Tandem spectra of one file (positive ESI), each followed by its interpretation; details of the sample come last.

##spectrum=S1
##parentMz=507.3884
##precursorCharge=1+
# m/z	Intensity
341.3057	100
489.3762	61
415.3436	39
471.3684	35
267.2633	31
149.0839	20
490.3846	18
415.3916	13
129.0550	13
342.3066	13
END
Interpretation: C27H55O8+; most likely C27H54O8 as [M+H]+. No structure assigned. Elutes at 7.4 min.
Structure candidates for C27H54O8 [M+H]+, most likely first: CCCCCCCCCCCCCCCCCC(=O)OCC(O)COCC(O)COCC(O)CO (0.34); CC(C)CCCCCCCCCCCCCCC(=O)OCC(O)COCC(O)COCC(O)CO (0.05); other (0.61)

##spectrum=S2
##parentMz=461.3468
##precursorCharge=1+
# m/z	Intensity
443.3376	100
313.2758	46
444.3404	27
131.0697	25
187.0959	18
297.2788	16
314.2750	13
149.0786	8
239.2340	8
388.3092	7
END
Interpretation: Level 4: C25H49O7+. Elutes at 7.5 min.

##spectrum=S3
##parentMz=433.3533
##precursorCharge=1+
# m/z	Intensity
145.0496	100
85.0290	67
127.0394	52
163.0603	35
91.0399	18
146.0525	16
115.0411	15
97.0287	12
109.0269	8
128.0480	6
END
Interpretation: Assigned ions: 163.0603 C6H11O5+, 145.0496 C6H9O4+, 127.0394 C6H7O3+, 97.0287 C5H5O2+, 91.0399 C3H7O3+, 85.0290 C4H5O2+. C24H49O6+; most likely C24H48O6 as [M+H]+. No structure assigned. Likely class: Fatty Acyls. Elutes at 7.5 min.
Structure candidates for C24H48O6 [M+H]+, most likely first: Octadecyl D-glucoside, CCCCCCCCCCCCCCCCCCOC1OC(CO)C(O)C(O)C1O (0.17); 2-(hydroxymethyl)-6-(16-methylheptadecoxy)oxane-3,4,5-triol, CC(C)CCCCCCCCCCCCCCCOC1OC(CO)C(O)C(O)C1O (0.03); other (0.80)

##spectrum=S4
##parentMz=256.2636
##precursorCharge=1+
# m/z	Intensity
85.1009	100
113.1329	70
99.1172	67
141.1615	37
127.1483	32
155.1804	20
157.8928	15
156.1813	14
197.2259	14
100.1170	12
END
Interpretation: Peaks explained: 113.1329 C8H17+, 85.1009 C6H13+. Ion formula C16H34NO+; adduct and structure open. Elutes at 7.6 min.

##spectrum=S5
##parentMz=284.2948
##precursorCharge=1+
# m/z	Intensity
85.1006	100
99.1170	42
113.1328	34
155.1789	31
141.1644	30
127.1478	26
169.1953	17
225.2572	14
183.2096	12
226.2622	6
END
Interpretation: Ion formula C18H38NO+; adduct and structure open. Elutes at 8.3 min.

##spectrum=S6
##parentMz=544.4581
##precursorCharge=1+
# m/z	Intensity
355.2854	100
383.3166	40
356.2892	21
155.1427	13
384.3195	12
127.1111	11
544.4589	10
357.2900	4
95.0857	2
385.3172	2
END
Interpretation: Assigned ions: 383.3166 C23H43O4+, 355.2854 C21H39O4+, 155.1427 C10H19O+, 127.1111 C8H15O+. C31H62NO6+; most likely C31H58O6 as [M+NH4]+. No structure assigned. Elutes at 8.8 min.

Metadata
Study organism: Homo sapiens
Acquired on: maXis
Study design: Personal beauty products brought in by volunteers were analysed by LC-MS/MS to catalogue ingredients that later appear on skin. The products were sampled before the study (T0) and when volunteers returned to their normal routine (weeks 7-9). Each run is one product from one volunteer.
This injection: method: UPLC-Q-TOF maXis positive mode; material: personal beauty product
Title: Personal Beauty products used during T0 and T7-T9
